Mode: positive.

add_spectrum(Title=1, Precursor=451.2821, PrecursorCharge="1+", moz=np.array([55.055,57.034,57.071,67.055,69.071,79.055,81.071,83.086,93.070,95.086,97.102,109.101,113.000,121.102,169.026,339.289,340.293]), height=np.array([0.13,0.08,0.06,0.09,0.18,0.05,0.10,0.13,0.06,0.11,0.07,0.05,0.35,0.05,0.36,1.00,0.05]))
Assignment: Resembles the [M+H]+ spectrum of LPA 18:1 (m/z 437.2663); the precursor differs by +CH2. Ion C22H44O7P+, neutral C22H43O7P. The formula is firmer than the structure. Energy setting: 27.5.
Peak formulas, by exact mass: 81.071 C6H9+; 83.086 C6H11+; 93.070 C7H9+; 95.086 C7H11+; 97.102 C7H13+; 109.101 C8H13+; 113.000 CH6O4P+; 121.102 C9H13+; 169.026 C4H10O5P+; 339.289 C21H39O3+

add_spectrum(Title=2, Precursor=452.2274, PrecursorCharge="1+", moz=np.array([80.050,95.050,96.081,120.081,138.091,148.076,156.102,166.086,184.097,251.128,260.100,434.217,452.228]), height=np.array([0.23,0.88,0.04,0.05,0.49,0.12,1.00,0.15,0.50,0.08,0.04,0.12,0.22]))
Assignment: Ion formula probably C23H34NO8+. Energy setting: 27.5.
Peak formulas, by exact mass: 80.050 C5H6N+; 95.050 C6H7O+; 96.081 C6H10N+; 120.081 C8H10N+; 138.091 C8H12NO+; 148.076 C9H10NO+; 156.102 C8H14NO2+; 166.086 C9H12NO2+; 184.097 C9H14NO3+; 251.128 C14H19O4+; 434.217 C23H32NO7+ loss of H2O; 452.228 C23H34NO8+ precursor

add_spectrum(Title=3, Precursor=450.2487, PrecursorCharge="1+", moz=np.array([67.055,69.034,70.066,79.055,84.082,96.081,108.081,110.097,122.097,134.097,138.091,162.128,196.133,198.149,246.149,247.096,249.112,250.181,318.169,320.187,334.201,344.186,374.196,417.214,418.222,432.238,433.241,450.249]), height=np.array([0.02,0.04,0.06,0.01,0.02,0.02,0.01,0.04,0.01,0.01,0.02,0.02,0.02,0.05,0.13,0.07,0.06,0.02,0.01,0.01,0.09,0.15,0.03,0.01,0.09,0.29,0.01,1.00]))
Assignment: Ion C24H36NO7+, likely [M+H]+ of C24H35NO7; structure open. Energy setting: 27.5.
Peak formulas, by exact mass: 67.055 C5H7+; 69.034 C4H5O+; 70.066 C4H8N+; 79.055 C6H7+; 84.082 C5H10N+; 96.081 C6H10N+; 108.081 C7H10N+; 110.097 C7H12N+; 122.097 C8H12N+; 134.097 C9H12N+; 138.091 C8H12NO+; 162.128 C11H16N+; 196.133 C11H18NO2+; 198.149 C11H20NO2+; 246.149 C15H20NO2+; 247.096 C14H15O4+; 249.112 C14H17O4+; 250.181 C15H24NO2+; 320.187 C18H26NO4+; 334.201 C19H28NO4+; 344.186 C20H26NO4+; 374.196 C21H28NO5+ loss of C3H8O2; 418.222 C23H32NO6+ loss of CH4O; 432.238 C24H34NO6+ loss of H2O; 450.249 C24H36NO7+ precursor

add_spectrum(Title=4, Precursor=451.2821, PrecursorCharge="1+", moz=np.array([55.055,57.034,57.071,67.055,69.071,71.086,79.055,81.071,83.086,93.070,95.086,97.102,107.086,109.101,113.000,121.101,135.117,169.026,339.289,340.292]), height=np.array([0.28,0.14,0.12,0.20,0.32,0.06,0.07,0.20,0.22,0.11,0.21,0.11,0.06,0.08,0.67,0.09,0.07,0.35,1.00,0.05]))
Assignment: Ion C22H44O7P+, likely [M+H]+ of C22H43O7P; structure open. Class: Glycerophospholipids. Energy setting: 27.5.
Peak formulas, by exact mass: 55.055 C4H7+; 57.034 C3H5O+; 57.071 C4H9+; 67.055 C5H7+; 69.071 C5H9+; 71.086 C5H11+; 79.055 C6H7+; 81.071 C6H9+; 83.086 C6H11+; 93.070 C7H9+; 95.086 C7H11+; 97.102 C7H13+; 107.086 C8H11+; 109.101 C8H13+; 113.000 CH6O4P+; 121.101 C9H13+; 135.117 C10H15+; 169.026 C4H10O5P+; 339.289 C21H39O3+
Structure candidates for C22H43O7P [M+H]+, most likely first: CCCCCCCCC=CCCCCCCCC(=O)OCC(O)COP(=O)(O)OC, p=0.50; CCCCCCCCC=CCCCCCCCC(=O)OC(CO)COP(=O)(O)OC, p=0.07; other, p=0.43

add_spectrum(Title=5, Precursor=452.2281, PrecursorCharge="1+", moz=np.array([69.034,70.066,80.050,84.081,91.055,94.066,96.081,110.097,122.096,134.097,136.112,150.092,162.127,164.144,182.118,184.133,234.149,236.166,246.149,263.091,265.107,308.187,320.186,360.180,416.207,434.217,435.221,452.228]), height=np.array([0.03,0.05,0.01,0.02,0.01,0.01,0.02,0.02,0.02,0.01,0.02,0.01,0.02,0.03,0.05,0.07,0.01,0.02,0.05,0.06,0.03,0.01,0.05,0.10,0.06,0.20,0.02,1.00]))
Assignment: Ion formula probably C23H34NO8+. Energy setting: 27.5.
Peak formulas, by exact mass: 69.034 C4H5O+; 70.066 C4H8N+; 80.050 C5H6N+; 84.081 C5H10N+; 91.055 C7H7+; 94.066 C6H8N+; 96.081 C6H10N+; 110.097 C7H12N+; 122.096 C8H12N+; 134.097 C9H12N+; 136.112 C9H14N+; 150.092 C9H12NO+; 162.127 C11H16N+; 164.144 C11H18N+; 182.118 C10H16NO2+; 184.133 C10H18NO2+; 234.149 C14H20NO2+; 246.149 C15H20NO2+; 263.091 C14H15O5+; 265.107 C14H17O5+; 308.187 C17H26NO4+; 320.186 C18H26NO4+; 360.180 C20H26NO5+ loss of C3H8O3; 416.207 C23H30NO6+ loss of 2 H2O; 434.217 C23H32NO7+ loss of H2O; 452.228 C23H34NO8+ precursor

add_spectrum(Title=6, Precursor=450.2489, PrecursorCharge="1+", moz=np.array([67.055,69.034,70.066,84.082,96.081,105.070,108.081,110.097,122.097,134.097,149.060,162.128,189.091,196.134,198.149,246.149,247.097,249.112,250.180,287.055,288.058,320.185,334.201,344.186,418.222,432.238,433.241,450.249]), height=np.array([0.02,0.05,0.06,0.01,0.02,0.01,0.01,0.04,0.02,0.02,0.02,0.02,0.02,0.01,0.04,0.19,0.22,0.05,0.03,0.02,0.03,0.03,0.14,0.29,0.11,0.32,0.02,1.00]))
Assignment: Ion C24H36NO7+, likely [M+H]+ of C24H35NO7; structure open. Energy setting: 27.5.
Peak formulas, by exact mass: 67.055 C5H7+; 69.034 C4H5O+; 70.066 C4H8N+; 84.082 C5H10N+; 96.081 C6H10N+; 105.070 C8H9+; 108.081 C7H10N+; 110.097 C7H12N+; 122.097 C8H12N+; 134.097 C9H12N+; 149.060 C9H9O2+; 162.128 C11H16N+; 189.091 C12H13O2+; 196.134 C11H18NO2+; 198.149 C11H20NO2+; 246.149 C15H20NO2+; 247.097 C14H15O4+; 249.112 C14H17O4+; 250.180 C15H24NO2+; 320.185 C18H26NO4+; 334.201 C19H28NO4+; 344.186 C20H26NO4+; 418.222 C23H32NO6+ loss of CH4O; 432.238 C24H34NO6+ loss of H2O; 450.249 C24H36NO7+ precursor

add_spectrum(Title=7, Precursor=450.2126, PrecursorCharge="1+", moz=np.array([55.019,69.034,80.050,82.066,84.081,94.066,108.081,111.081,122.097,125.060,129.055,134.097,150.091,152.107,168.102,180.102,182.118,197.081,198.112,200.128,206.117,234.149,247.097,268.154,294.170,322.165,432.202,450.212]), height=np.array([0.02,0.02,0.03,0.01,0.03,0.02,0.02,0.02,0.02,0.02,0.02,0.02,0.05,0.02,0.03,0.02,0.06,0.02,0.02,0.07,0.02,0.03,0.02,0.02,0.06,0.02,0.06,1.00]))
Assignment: Ion C23H32NO8+, likely [M+H]+ of C23H31NO8; structure open. Energy setting: 27.5.
Peak formulas, by exact mass: 55.019 C3H3O+; 69.034 C4H5O+; 80.050 C5H6N+; 82.066 C5H8N+; 84.081 C5H10N+; 94.066 C6H8N+; 108.081 C7H10N+; 111.081 C7H11O+; 122.097 C8H12N+; 125.060 C7H9O2+; 129.055 C6H9O3+; 134.097 C9H12N+; 150.091 C9H12NO+; 152.107 C9H14NO+; 168.102 C9H14NO2+; 180.102 C10H14NO2+; 182.118 C10H16NO2+; 197.081 C10H13O4+; 198.112 C10H16NO3+; 200.128 C10H18NO3+; 206.117 C12H16NO2+; 234.149 C14H20NO2+; 247.097 C14H15O4+; 268.154 C14H22NO4+; 294.170 C16H24NO4+; 322.165 C17H24NO5+; 432.202 C23H30NO7+ loss of H2O; 450.212 C23H32NO8+ precursor

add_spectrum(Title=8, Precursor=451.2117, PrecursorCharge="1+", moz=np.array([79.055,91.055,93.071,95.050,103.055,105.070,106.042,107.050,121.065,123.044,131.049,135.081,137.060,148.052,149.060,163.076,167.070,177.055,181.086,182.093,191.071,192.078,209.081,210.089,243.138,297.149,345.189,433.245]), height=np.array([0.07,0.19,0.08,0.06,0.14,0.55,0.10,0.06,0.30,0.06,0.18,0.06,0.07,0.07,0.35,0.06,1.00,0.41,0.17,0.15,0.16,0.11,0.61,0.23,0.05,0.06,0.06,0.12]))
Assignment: Ion formula probably C27H31O6+. Energy setting: 27.5.
Peak formulas, by exact mass: 79.055 C6H7+; 91.055 C7H7+; 93.071 C7H9+; 95.050 C6H7O+; 103.055 C8H7+; 105.070 C8H9+; 107.050 C7H7O+; 121.065 C8H9O+; 123.044 C7H7O2+; 131.049 C9H7O+; 135.081 C9H11O+; 137.060 C8H9O2+; 149.060 C9H9O2+; 163.076 C10H11O2+; 167.070 C9H11O3+; 177.055 C10H9O3+; 181.086 C10H13O3+; 182.093 C10H14O3+•; 191.071 C11H11O3+; 192.078 C11H12O3+•; 209.081 C11H13O4+; 210.089 C11H14O4+•; 243.138 C16H19O2+; 297.149 C19H21O3+

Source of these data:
Study organism: Stemona japonica
Acquired on: Q Exactive
Data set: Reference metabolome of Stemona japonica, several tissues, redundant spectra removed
